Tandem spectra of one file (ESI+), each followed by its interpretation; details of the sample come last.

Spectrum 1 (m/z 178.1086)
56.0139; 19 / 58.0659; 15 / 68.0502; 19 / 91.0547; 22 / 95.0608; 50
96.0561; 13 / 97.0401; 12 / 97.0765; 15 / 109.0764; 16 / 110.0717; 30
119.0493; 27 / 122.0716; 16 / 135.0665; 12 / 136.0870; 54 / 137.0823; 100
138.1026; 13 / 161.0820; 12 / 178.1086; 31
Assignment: Ion formula C8H12N5+; adduct and structure open. Retention time: 236 s.
Assigned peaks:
- 58.0659: C3H8N+
- 68.0502: C4H6N+
- 95.0608: C5H7N2+ (loss of C3H5N3)
- 96.0561: C4H6N3+ (loss of C4H6N2)
- 97.0765: C5H9N2+ (loss of C3H3N3)
- 109.0764: C6H9N2+ (loss of C2H3N3)
- 110.0717: C5H8N3+ (loss of C3H4N2)
- 122.0716: C6H8N3+ (loss of C2H4N2)
- 135.0665: C6H7N4+ (loss of C2H5N)
- 136.0870: C7H10N3+ (loss of CH2N2)
- 137.0823: C6H9N4+ (loss of C2H3N)
- 138.1026: C7H12N3+ (loss of CN2)
- 161.0820: C8H9N4+ (loss of NH3)
- 178.1086: precursor

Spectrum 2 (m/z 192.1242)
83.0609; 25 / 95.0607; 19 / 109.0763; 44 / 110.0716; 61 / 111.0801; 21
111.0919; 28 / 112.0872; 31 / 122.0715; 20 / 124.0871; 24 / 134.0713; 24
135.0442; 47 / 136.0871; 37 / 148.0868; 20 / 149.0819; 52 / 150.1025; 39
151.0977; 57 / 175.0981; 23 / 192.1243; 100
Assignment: Best ion formula, uncertain: C9H14N5+. Retention time: 245 s.
Assigned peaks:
- 83.0609: C4H7N2+
- 95.0607: C5H7N2+ (loss of C4H7N3)
- 109.0763: C6H9N2+ (loss of C3H5N3)
- 110.0716: C5H8N3+ (loss of C4H6N2)
- 111.0919: C6H11N2+ (loss of C3H3N3)
- 112.0872: C5H10N3+ (loss of C4H4N2)
- 122.0715: C6H8N3+ (loss of C3H6N2)
- 124.0871: C6H10N3+ (loss of C3H4N2)
- 134.0713: C7H8N3+ (loss of C2H6N2)
- 136.0871: C7H10N3+ (loss of C2H4N2)
- 148.0868: C8H10N3+ (loss of CH4N2)
- 149.0819: C7H9N4+ (loss of C2H5N)
- 150.1025: C8H12N3+ (loss of CH2N2)
- 151.0977: C7H11N4+ (loss of C2H3N)
- 175.0981: C9H11N4+ (loss of NH3)
- 192.1243: precursor

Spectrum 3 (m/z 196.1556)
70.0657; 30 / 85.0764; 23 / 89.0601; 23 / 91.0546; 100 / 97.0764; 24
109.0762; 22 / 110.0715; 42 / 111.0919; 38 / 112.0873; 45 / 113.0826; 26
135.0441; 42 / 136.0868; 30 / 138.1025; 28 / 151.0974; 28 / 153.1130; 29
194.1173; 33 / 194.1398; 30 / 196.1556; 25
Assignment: Ion formula C9H18N5+; adduct and structure open. This ion alone may not settle the call. Retention time: 246 s.
Assigned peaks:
- 70.0657: C4H8N+
- 85.0764: C4H9N2+
- 97.0764: C5H9N2+ (loss of C4H9N3)
- 109.0762: C6H9N2+ (loss of C3H9N3)
- 110.0715: C5H8N3+ (loss of C4H10N2)
- 111.0919: C6H11N2+ (loss of C3H7N3)
- 112.0873: C5H10N3+ (loss of C4H8N2)
- 113.0826: C4H9N4+ (loss of C5H9N)
- 136.0868: C7H10N3+ (loss of C2H8N2)
- 138.1025: C7H12N3+ (loss of C2H6N2)
- 151.0974: C7H11N4+ (loss of C2H7N)
- 153.1130: C7H13N4+ (loss of C2H5N)
- 196.1556: precursor

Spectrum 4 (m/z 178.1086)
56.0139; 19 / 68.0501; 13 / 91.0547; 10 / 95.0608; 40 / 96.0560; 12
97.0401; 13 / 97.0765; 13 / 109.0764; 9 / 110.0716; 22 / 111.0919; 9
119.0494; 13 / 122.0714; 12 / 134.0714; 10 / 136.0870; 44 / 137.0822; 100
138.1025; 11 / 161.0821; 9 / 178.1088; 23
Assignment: Ion formula C8H12N5+; adduct and structure open. Retention time: 257 s.
Assigned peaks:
- 68.0501: C4H6N+
- 95.0608: C5H7N2+ (loss of C3H5N3)
- 96.0560: C4H6N3+ (loss of C4H6N2)
- 97.0765: C5H9N2+ (loss of C3H3N3)
- 109.0764: C6H9N2+ (loss of C2H3N3)
- 110.0716: C5H8N3+ (loss of C3H4N2)
- 111.0919: C6H11N2+ (loss of C2HN3)
- 122.0714: C6H8N3+ (loss of C2H4N2)
- 134.0714: C7H8N3+ (loss of CH4N2)
- 136.0870: C7H10N3+ (loss of CH2N2)
- 137.0822: C6H9N4+ (loss of C2H3N)
- 138.1025: C7H12N3+ (loss of CN2)
- 161.0821: C8H9N4+ (loss of NH3)
- 178.1088: precursor

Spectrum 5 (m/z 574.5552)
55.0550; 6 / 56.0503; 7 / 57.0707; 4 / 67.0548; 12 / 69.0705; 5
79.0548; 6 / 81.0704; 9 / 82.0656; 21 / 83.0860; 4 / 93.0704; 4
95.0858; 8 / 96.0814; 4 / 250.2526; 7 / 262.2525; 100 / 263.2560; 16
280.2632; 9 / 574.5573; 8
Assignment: Ion formula C38H72NO2+; adduct and structure open. Retention time: 262 s.
Assigned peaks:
- 55.0550: C4H7+
- 56.0503: C3H6N+
- 67.0548: C5H7+
- 69.0705: C5H9+
- 79.0548: C6H7+
- 81.0704: C6H9+
- 82.0656: C5H8N+
- 93.0704: C7H9+
- 95.0858: C7H11+
- 250.2526: C17H32N+
- 262.2525: C18H32N+
- 280.2632: C18H34NO+
- 574.5573: precursor

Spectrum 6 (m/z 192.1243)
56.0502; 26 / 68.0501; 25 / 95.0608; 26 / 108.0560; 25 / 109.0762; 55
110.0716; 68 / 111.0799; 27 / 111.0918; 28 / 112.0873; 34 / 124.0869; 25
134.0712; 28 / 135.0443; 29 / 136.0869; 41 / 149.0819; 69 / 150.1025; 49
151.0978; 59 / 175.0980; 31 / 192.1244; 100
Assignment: Best ion formula, uncertain: C9H14N5+. Retention time: 267 s.
Assigned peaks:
- 56.0502: C3H6N+
- 68.0501: C4H6N+
- 95.0608: C5H7N2+ (loss of C4H7N3)
- 108.0560: C5H6N3+ (loss of C4H8N2)
- 109.0762: C6H9N2+ (loss of C3H5N3)
- 110.0716: C5H8N3+ (loss of C4H6N2)
- 111.0918: C6H11N2+ (loss of C3H3N3)
- 112.0873: C5H10N3+ (loss of C4H4N2)
- 124.0869: C6H10N3+ (loss of C3H4N2)
- 134.0712: C7H8N3+ (loss of C2H6N2)
- 136.0869: C7H10N3+ (loss of C2H4N2)
- 149.0819: C7H9N4+ (loss of C2H5N)
- 150.1025: C8H12N3+ (loss of CH2N2)
- 151.0978: C7H11N4+ (loss of C2H3N)
- 175.0980: C9H11N4+ (loss of NH3)
- 192.1244: precursor

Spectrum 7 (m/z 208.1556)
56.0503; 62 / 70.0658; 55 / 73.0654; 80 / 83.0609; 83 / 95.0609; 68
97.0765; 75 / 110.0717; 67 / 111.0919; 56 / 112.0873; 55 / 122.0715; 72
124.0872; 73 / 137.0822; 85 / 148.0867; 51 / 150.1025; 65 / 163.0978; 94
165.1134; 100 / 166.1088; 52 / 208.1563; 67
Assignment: Ion formula C10H18N5+; adduct and structure open. This ion alone may not settle the call. Retention time: 300 s.
Assigned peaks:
- 56.0503: C3H6N+
- 70.0658: C4H8N+
- 83.0609: C4H7N2+
- 95.0609: C5H7N2+
- 97.0765: C5H9N2+
- 110.0717: C5H8N3+ (loss of C5H10N2)
- 111.0919: C6H11N2+ (loss of C4H7N3)
- 112.0873: C5H10N3+ (loss of C5H8N2)
- 122.0715: C6H8N3+ (loss of C4H10N2)
- 124.0872: C6H10N3+ (loss of C4H8N2)
- 137.0822: C6H9N4+ (loss of C4H9N)
- 148.0867: C8H10N3+ (loss of C2H8N2)
- 150.1025: C8H12N3+ (loss of C2H6N2)
- 163.0978: C8H11N4+ (loss of C2H7N)
- 165.1134: C8H13N4+ (loss of C2H5N)
- 166.1088: C7H12N5+ (loss of C3H6)
- 208.1563: precursor

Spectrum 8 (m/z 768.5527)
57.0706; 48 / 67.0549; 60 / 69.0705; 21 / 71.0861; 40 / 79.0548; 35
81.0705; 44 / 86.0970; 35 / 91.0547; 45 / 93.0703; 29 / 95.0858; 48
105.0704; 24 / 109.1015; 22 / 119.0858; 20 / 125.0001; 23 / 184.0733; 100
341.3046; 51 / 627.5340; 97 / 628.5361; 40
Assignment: Ion formula C43H79NO8P+; adduct and structure open. Retention time: 313 s.
Assigned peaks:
- 57.0706: C4H9+
- 67.0549: C5H7+
- 69.0705: C5H9+
- 71.0861: C5H11+
- 79.0548: C6H7+
- 81.0705: C6H9+
- 86.0970: C5H12N+
- 91.0547: C7H7+
- 93.0703: C7H9+
- 95.0858: C7H11+
- 105.0704: C8H9+
- 109.1015: C8H13+
- 119.0858: C9H11+
- 125.0001: C2H6O4P+
- 184.0733: C5H15NO4P+
- 341.3046: C21H41O3+
- 627.5340: C41H71O4+

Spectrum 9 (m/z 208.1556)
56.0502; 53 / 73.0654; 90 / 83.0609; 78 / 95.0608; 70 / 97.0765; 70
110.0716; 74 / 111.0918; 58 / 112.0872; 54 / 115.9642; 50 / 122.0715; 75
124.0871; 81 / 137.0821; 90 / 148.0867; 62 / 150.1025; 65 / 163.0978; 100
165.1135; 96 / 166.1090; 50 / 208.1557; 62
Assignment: Ion formula C10H18N5+; adduct and structure open. This ion alone may not settle the call. Retention time: 322 s.
Assigned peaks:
- 56.0502: C3H6N+
- 83.0609: C4H7N2+
- 95.0608: C5H7N2+
- 97.0765: C5H9N2+
- 110.0716: C5H8N3+ (loss of C5H10N2)
- 111.0918: C6H11N2+ (loss of C4H7N3)
- 112.0872: C5H10N3+ (loss of C5H8N2)
- 122.0715: C6H8N3+ (loss of C4H10N2)
- 124.0871: C6H10N3+ (loss of C4H8N2)
- 137.0821: C6H9N4+ (loss of C4H9N)
- 148.0867: C8H10N3+ (loss of C2H8N2)
- 150.1025: C8H12N3+ (loss of C2H6N2)
- 163.0978: C8H11N4+ (loss of C2H7N)
- 165.1135: C8H13N4+ (loss of C2H5N)
- 166.1090: C7H12N5+ (loss of C3H6)
- 208.1557: precursor

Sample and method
Acquired on: Q Exactive
Preparation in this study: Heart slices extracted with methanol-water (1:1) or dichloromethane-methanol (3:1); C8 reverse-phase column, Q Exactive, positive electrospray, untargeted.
Method: C8 column, positive mode, Q Exactive
Run type: pooled QC
Project: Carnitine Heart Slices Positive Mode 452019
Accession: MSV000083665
